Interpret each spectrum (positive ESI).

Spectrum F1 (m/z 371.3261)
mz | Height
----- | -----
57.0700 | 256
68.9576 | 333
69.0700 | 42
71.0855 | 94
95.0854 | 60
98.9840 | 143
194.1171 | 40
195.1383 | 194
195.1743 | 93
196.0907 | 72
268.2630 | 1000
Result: The ion is C21H43N2O3+. Likely class: Carboxylic acids and derivatives. Confidence 0.99.
Assigned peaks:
57.0700 = C4H9+
69.0700 = C5H9+
71.0855 = C5H11+
95.0854 = C7H11+
194.1171 = C11H16NO2+
195.1383 = C12H19O2+
195.1743 = C13H23O+
268.2630 = C17H34NO+

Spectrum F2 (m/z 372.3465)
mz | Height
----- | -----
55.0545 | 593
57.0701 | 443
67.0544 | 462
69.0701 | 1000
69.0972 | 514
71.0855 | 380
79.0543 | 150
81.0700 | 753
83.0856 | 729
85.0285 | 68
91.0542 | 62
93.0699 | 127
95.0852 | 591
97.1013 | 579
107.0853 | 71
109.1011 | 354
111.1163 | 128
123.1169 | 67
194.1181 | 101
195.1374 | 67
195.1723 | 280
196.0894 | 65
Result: The ion is C22H46NO3+. Confidence 0.90.
Assigned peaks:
55.0545 = C4H7+
57.0701 = C4H9+
67.0544 = C5H7+
69.0701 = C5H9+
71.0855 = C5H11+
79.0543 = C6H7+
81.0700 = C6H9+
83.0856 = C6H11+
85.0285 = C4H5O2+
91.0542 = C7H7+
93.0699 = C7H9+
95.0852 = C7H11+
97.1013 = C7H13+
107.0853 = C8H11+
109.1011 = C8H13+
111.1163 = C8H15+
123.1169 = C9H15+
195.1374 = C12H19O2+

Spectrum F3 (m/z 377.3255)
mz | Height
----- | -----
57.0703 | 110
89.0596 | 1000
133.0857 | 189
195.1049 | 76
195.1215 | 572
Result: Likely formula C21H44O5 ([M+H]+, ion C21H45O5+). Likely class: Organooxygen compounds. Confidence 0.95.
Candidates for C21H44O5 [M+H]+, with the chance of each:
2-[2-[2-(2-tridecoxyethoxy)ethoxy]ethoxy]ethanol, CCCCCCCCCCCCCOCCOCCOCCOCCO (46%)
2-[2-[2-[2-(11-methyldodecoxy)ethoxy]ethoxy]ethoxy]ethanol, CC(C)CCCCCCCCCCOCCOCCOCCOCCO (3%)
not listed (51%)
Assigned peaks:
57.0703 = C4H9+

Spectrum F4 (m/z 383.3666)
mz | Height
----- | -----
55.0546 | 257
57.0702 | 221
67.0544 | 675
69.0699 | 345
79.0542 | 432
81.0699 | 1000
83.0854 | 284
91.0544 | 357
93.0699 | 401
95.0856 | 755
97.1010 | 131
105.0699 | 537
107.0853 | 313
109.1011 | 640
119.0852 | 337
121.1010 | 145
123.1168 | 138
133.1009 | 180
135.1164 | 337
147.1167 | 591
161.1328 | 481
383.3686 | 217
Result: The ion is C28H47+. Likely class: Steroids and steroid derivatives. Confidence 1.00.
Candidates, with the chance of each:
Campesterol, CC(C)C(C)CCC(C)C1CCC2C3CC=C4CC(O)CCC4(C)C3CCC12C as [M+H-H2O]+ (26%)
6alpha-hydroxycampestanol, CC(C)C(C)CCC(C)C1CCC2C3CC(O)C4CC(O)CCC4(C)C3CCC12C as [M+H-2H2O]+ (4%)
not listed (70%)
Assigned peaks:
55.0546 = C4H7+
57.0702 = C4H9+
67.0544 = C5H7+
69.0699 = C5H9+
79.0542 = C6H7+
81.0699 = C6H9+
83.0854 = C6H11+
91.0544 = C7H7+
93.0699 = C7H9+
95.0856 = C7H11+
97.1010 = C7H13+
105.0699 = C8H9+
107.0853 = C8H11+
109.1011 = C8H13+
119.0852 = C9H11+
121.1010 = C9H13+
123.1168 = C9H15+
133.1009 = C10H13+
135.1164 = C10H15+
147.1167 = C11H15+
161.1328 = C12H17+
383.3686 = C28H47+ (precursor)

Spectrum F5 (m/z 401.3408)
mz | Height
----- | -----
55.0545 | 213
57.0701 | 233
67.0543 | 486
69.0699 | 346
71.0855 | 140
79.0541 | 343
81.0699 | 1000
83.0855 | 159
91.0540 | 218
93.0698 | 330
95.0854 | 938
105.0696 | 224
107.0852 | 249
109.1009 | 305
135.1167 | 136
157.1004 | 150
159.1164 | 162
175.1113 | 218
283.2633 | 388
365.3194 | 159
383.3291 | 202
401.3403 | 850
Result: Likely formula C27H44O2 ([M+H]+, ion C27H45O2+). Likely class: Steroids and steroid derivatives. Confidence 0.91.
Candidates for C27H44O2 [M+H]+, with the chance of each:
7-Oxocholesterol, CC(C)CCCC(C)C1CCC2C3C(=O)C=C4CC(O)CCC4(C)C3CCC12C (30%)
7-Dehydrocholesterol 5,6-oxide, CC(C)CCCC(C)C1CCC2C3=CC4OC45CC(O)CCC5(C)C3CCC21C (8%)
C=C1CC(O)C(O)CC1=CC=C1CCCC2(C)C1CCC2C(C)CCCC(C)C (6%)
alfacalcidol, C=C1C(=CC=C2CCCC3(C)C2CCC3C(C)CCCC(C)C)CC(O)CC1O (6%)
CC(C)CCCC(C)C1CCC2C3CC(=O)C4C(=O)CCCC4(C)C3CCC12C (4%)
not listed (46%)
Assigned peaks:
55.0545 = C4H7+
57.0701 = C4H9+
67.0543 = C5H7+
69.0699 = C5H9+
71.0855 = C5H11+
79.0541 = C6H7+
81.0699 = C6H9+
83.0855 = C6H11+
91.0540 = C7H7+
93.0698 = C7H9+
95.0854 = C7H11+
105.0696 = C8H9+
107.0852 = C8H11+
109.1009 = C8H13+
135.1167 = C10H15+
157.1004 = C12H13+
159.1164 = C12H15+
175.1113 = C12H15O+
283.2633 = C18H35O2+
365.3194 = C27H41+ (2 H2O lost)
383.3291 = C27H43O+ (H2O lost)
401.3403 = C27H45O2+ (precursor)

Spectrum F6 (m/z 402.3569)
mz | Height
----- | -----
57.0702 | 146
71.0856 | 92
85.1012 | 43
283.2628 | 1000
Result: The ion is C23H48NO4+. Confidence 0.99.
Assigned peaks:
57.0702 = C4H9+
71.0856 = C5H11+
85.1012 = C6H13+
283.2628 = C18H35O2+

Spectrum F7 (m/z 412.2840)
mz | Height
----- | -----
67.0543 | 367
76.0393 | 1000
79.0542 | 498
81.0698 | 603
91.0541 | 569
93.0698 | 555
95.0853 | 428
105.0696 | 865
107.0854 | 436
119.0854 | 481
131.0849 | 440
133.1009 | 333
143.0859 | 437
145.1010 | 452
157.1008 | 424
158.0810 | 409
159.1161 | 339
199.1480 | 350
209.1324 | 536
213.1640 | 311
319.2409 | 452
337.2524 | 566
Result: Level 3: related to the [M+H-2H2O]+ ion of glycodeoxycholic acid, CC(CCC(=O)NCC(=O)O)C1CCC2C3CCC4CC(O)CCC4(C)C3CC(O)C12C, with -H2 (-2.0157 Da). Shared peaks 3, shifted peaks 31. Ion formula C26H38NO3+. The link is tentative.
Assigned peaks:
76.0393 = C2H6NO2+
79.0542 = C6H7+
81.0698 = C6H9+
91.0541 = C7H7+
93.0698 = C7H9+
95.0853 = C7H11+
105.0696 = C8H9+
107.0854 = C8H11+
119.0854 = C9H11+
131.0849 = C10H11+
133.1009 = C10H13+
143.0859 = C11H11+
145.1010 = C11H13+
157.1008 = C12H13+
158.0810 = C7H12NO3+
159.1161 = C12H15+
199.1480 = C15H19+
209.1324 = C16H17+
213.1640 = C16H21+
319.2409 = C24H31+ (C2H7NO3 lost)
337.2524 = C24H33O+ (C2H5NO2 lost)

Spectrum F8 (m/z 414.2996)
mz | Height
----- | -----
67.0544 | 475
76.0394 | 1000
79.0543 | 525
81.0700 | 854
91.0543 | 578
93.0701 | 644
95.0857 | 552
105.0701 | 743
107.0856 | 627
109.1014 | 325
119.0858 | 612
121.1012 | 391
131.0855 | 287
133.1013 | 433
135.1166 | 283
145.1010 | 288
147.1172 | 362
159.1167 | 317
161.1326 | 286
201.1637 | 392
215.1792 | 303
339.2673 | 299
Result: The ion is C26H40NO3+. Confidence 0.95.
Assigned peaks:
67.0544 = C5H7+
76.0394 = C2H6NO2+
79.0543 = C6H7+
81.0700 = C6H9+
91.0543 = C7H7+
93.0701 = C7H9+
95.0857 = C7H11+
105.0701 = C8H9+
107.0856 = C8H11+
109.1014 = C8H13+
119.0858 = C9H11+
121.1012 = C9H13+
131.0855 = C10H11+
133.1013 = C10H13+
135.1166 = C10H15+
145.1010 = C11H13+
147.1172 = C11H15+
159.1167 = C12H15+
161.1326 = C12H17+
201.1637 = C15H21+
215.1792 = C16H23+
339.2673 = C24H35O+ (C2H5NO2 lost)

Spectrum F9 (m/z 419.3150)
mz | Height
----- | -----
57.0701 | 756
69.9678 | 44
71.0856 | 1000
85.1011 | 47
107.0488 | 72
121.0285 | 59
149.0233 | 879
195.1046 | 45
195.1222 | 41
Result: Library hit: Diisononyl phthalate; C26H42O4; [M+H]+; CC(C)CCCCCCOC(=O)c1ccccc1C(=O)OCCCCCCC(C)C. Isomers are not excluded. Compound class: Benzene and substituted derivatives. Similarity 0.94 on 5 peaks.
Assigned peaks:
57.0701 = C4H9+
71.0856 = C5H11+
85.1011 = C6H13+
121.0285 = C7H5O2+
149.0233 = C8H5O3+

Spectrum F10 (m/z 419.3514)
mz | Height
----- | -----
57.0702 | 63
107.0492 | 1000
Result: The ion is C27H47O3+. Likely class: Fatty Acyls. Confidence 1.00.
Assigned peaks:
57.0702 = C4H9+
107.0492 = C7H7O+

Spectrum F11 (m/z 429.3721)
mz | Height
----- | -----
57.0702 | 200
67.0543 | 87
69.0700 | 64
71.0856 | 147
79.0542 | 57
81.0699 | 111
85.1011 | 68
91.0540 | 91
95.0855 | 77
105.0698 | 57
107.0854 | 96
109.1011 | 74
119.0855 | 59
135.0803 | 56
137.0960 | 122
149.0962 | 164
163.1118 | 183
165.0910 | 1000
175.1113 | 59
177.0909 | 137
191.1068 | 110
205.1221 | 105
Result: The ion is C29H49O2+. Likely class: Prenol lipids. Confidence 0.98.
Candidates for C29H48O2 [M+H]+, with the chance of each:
Cc1c(C)c2c(c(C)c1O)CCC(C)(C=CCC(C)CCCC(C)CCCC(C)C)O2 (26%)
not listed (74%)
Assigned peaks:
57.0702 = C4H9+
67.0543 = C5H7+
69.0700 = C5H9+
71.0856 = C5H11+
79.0542 = C6H7+
81.0699 = C6H9+
85.1011 = C6H13+
91.0540 = C7H7+
95.0855 = C7H11+
105.0698 = C8H9+
107.0854 = C8H11+
109.1011 = C8H13+
119.0855 = C9H11+
135.0803 = C9H11O+
137.0960 = C9H13O+
149.0962 = C10H13O+
163.1118 = C11H15O+
165.0910 = C10H13O2+
175.1113 = C12H15O+
177.0909 = C11H13O2+
191.1068 = C12H15O2+
205.1221 = C13H17O2+

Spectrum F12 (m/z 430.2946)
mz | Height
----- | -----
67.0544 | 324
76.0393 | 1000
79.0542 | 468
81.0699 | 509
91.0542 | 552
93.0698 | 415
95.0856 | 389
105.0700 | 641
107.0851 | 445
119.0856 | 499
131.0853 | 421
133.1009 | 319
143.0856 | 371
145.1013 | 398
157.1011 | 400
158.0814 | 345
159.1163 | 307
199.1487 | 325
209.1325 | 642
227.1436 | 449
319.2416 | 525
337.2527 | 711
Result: The ion is C26H40NO4+. Likely class: Steroids and steroid derivatives. Confidence 1.00.
Assigned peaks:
67.0544 = C5H7+
76.0393 = C2H6NO2+
79.0542 = C6H7+
81.0699 = C6H9+
91.0542 = C7H7+
93.0698 = C7H9+
95.0856 = C7H11+
105.0700 = C8H9+
107.0851 = C8H11+
119.0856 = C9H11+
131.0853 = C10H11+
133.1009 = C10H13+
143.0856 = C11H11+
145.1013 = C11H13+
157.1011 = C12H13+
158.0814 = C7H12NO3+
159.1163 = C12H15+
199.1487 = C15H19+
209.1325 = C16H17+
227.1436 = C16H19O+
319.2416 = C24H31+
337.2527 = C24H33O+ (C2H7NO3 lost)

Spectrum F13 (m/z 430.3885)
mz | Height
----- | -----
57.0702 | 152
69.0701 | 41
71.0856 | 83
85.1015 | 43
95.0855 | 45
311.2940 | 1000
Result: The ion is C25H52NO4+. Likely class: Fatty Acyls. Confidence 0.93.
Assigned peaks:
57.0702 = C4H9+
69.0701 = C5H9+
71.0856 = C5H11+
85.1015 = C6H13+
95.0855 = C7H11+
311.2940 = C20H39O2+

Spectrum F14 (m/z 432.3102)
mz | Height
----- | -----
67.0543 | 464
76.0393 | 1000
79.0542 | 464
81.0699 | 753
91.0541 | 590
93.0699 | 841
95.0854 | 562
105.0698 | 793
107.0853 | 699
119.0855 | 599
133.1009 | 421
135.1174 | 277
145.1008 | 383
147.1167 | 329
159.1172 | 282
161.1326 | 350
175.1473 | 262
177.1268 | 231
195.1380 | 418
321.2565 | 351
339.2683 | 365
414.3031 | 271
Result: The ion is C26H42NO4+. Likely class: Steroids and steroid derivatives. Confidence 1.00.
Assigned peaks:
67.0543 = C5H7+
76.0393 = C2H6NO2+
79.0542 = C6H7+
81.0699 = C6H9+
91.0541 = C7H7+
93.0699 = C7H9+
95.0854 = C7H11+
105.0698 = C8H9+
107.0853 = C8H11+
119.0855 = C9H11+
133.1009 = C10H13+
135.1174 = C10H15+
145.1008 = C11H13+
147.1167 = C11H15+
159.1172 = C12H15+
161.1326 = C12H17+
175.1473 = C13H19+
177.1268 = C12H17O+
195.1380 = C12H19O2+
321.2565 = C24H33+
339.2683 = C24H35O+ (C2H7NO3 lost)

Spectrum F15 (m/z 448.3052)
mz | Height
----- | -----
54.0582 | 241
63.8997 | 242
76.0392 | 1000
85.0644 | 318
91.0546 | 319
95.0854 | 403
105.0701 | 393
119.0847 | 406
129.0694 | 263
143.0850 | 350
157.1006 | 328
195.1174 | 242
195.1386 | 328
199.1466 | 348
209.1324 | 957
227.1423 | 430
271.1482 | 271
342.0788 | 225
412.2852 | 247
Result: glycocholic acid, CC(CCC(=O)NCC(=O)O)C1CCC2C3C(O)CC4CC(O)CCC4(C)C3CC(O)C12C or a close isomer (C26H43NO6, [M+H-H2O]+). Likely class: Steroids and steroid derivatives. Confidence 0.97.
Candidates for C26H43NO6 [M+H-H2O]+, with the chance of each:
glycocholic acid, CC(CCC(=O)NCC(=O)O)C1CCC2C3C(O)CC4CC(O)CCC4(C)C3CC(O)C12C (44%)
glycohyocholic acid, CC(CCC(=O)NCC(=O)O)C1CCC2C3C(O)C(O)C4CC(O)CCC4(C)C3CCC12C (11%)
not listed (45%)
Assigned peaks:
76.0392 = C2H6NO2+
85.0644 = C5H9O+
91.0546 = C7H7+
95.0854 = C7H11+
105.0701 = C8H9+
119.0847 = C9H11+
129.0694 = C10H9+
143.0850 = C11H11+
157.1006 = C12H13+
195.1174 = C15H15+
195.1386 = C12H19O2+
209.1324 = C16H17+
227.1423 = C16H19O+
412.2852 = C26H38NO3+ (2 H2O lost)

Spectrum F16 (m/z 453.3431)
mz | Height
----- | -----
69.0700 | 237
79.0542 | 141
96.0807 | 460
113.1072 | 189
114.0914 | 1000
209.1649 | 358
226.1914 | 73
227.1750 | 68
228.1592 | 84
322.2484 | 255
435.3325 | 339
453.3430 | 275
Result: The ion is C24H45N4O4+. Likely class: Lactams. Confidence 0.99.
Assigned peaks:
69.0700 = C5H9+
79.0542 = C6H7+
96.0807 = C6H10N+
113.1072 = C6H13N2+
114.0914 = C6H12NO+
209.1649 = C12H21N2O+
226.1914 = C12H24N3O+
227.1750 = C12H23N2O2+
228.1592 = C12H22NO3+
322.2484 = C18H32N3O2+
435.3325 = C24H43N4O3+ (H2O lost)
453.3430 = C24H45N4O4+ (precursor)

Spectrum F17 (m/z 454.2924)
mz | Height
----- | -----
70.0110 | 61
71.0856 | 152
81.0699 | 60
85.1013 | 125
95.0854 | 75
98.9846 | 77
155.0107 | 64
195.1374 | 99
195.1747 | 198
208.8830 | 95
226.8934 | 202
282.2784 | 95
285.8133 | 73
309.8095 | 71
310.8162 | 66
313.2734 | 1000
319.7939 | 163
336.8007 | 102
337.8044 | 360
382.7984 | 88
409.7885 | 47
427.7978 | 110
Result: lysophosphatidylethanolamine; LPE 16:0; C21H44NO7P; [M+H]+.
Assigned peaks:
71.0856 = C5H11+
81.0699 = C6H9+
85.1013 = C6H13+
95.0854 = C7H11+
98.9846 = H4O4P+
155.0107 = C3H8O5P+
195.1374 = C12H19O2+
195.1747 = C13H23O+
282.2784 = C18H36NO+
313.2734 = C19H37O3+

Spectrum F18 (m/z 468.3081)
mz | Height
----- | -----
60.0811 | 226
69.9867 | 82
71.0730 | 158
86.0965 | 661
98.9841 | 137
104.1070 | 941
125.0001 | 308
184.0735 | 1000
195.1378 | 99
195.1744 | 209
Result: lysophosphatidylcholine; LPC 14:0; C22H46NO7P; [M+H]+. The spectrum gives chain length, not branching or attachment site.
Assigned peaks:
60.0811 = C3H10N+
86.0965 = C5H12N+
98.9841 = H4O4P+
104.1070 = C5H14NO+
125.0001 = C2H6O4P+
184.0735 = C5H15NO4P+
195.1378 = C12H19O2+
195.1744 = C13H23O+

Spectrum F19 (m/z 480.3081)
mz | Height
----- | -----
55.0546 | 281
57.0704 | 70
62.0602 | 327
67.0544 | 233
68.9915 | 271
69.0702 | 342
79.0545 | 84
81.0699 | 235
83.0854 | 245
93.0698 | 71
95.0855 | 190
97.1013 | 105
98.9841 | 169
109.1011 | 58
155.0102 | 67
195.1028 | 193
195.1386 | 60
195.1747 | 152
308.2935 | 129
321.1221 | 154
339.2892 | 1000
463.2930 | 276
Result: Level 3: LPE 18:1 | C23H46NO7P | [M+H]+.
Assigned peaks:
55.0546 = C4H7+
57.0704 = C4H9+
62.0602 = C2H8NO+
67.0544 = C5H7+
69.0702 = C5H9+
79.0545 = C6H7+
81.0699 = C6H9+
83.0854 = C6H11+
93.0698 = C7H9+
95.0855 = C7H11+
97.1013 = C7H13+
98.9841 = H4O4P+
109.1011 = C8H13+
155.0102 = C3H8O5P+
195.1386 = C12H19O2+
195.1747 = C13H23O+
308.2935 = C20H38NO+
339.2892 = C21H39O3+

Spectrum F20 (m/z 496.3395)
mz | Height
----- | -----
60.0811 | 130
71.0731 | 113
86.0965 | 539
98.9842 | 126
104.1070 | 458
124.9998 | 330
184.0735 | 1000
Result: lysophosphatidylcholine; LPC 16:0; C24H50NO7P; [M+H]+.
Assigned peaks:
60.0811 = C3H10N+
86.0965 = C5H12N+
98.9842 = H4O4P+
104.1070 = C5H14NO+
124.9998 = C2H6O4P+
184.0735 = C5H15NO4P+

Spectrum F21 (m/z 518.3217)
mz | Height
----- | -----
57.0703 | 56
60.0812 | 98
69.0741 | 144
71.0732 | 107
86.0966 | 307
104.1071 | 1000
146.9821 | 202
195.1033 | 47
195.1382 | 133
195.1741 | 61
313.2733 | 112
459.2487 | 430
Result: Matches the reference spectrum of LPC 16:0: C24H50NO7P, ion [M+Na]+. The spectrum gives chain length, not branching or attachment site. Belongs to lysophosphatidylcholine.
Assigned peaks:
57.0703 = C4H9+
60.0812 = C3H10N+
86.0966 = C5H12N+
104.1071 = C5H14NO+
146.9821 = C2H5NaO4P+
313.2733 = C19H37O3+
459.2487 = C21H41NaO7P+ (C3H9N lost)

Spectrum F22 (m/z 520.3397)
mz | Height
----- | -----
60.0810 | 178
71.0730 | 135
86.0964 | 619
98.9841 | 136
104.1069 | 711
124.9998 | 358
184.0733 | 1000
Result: Level 3: LPC 18:2 | C26H50NO7P | [M+H]+.
Assigned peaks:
60.0810 = C3H10N+
86.0964 = C5H12N+
98.9841 = H4O4P+
104.1069 = C5H14NO+
124.9998 = C2H6O4P+
184.0733 = C5H15NO4P+

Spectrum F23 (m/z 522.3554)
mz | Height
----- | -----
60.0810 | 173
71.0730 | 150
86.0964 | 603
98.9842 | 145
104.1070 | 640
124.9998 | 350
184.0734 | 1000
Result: [M+H]+ of LPC 18:1, C26H52NO7P (rule-based lipid annotation).
Assigned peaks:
60.0810 = C3H10N+
86.0964 = C5H12N+
98.9842 = H4O4P+
104.1070 = C5H14NO+
124.9998 = C2H6O4P+
184.0734 = C5H15NO4P+

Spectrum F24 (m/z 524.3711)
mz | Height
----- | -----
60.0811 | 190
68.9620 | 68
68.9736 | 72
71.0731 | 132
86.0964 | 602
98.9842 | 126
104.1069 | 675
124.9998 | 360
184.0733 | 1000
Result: lysophosphatidylcholine; LPC 18:0; C26H54NO7P; [M+H]+.
Assigned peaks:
60.0811 = C3H10N+
86.0964 = C5H12N+
98.9842 = H4O4P+
104.1069 = C5H14NO+
124.9998 = C2H6O4P+
184.0733 = C5H15NO4P+

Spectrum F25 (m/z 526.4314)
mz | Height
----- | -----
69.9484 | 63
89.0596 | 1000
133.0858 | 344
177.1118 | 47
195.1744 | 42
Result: Likely formula C27H56O8 ([M+NH4]+, ion C27H60NO8+). Likely class: Organooxygen compounds. Confidence 0.94.
Candidates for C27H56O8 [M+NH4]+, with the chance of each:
CCCCCCCCCCCCCOCCOCCOCCOCCOCCOCCOCCO (19%)
CCCCCCCCCCCC(C)OCCOCCOCCOCCOCCOCCOCCO (in silico) (10%)
not listed (71%)
Assigned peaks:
195.1744 = C13H23O+
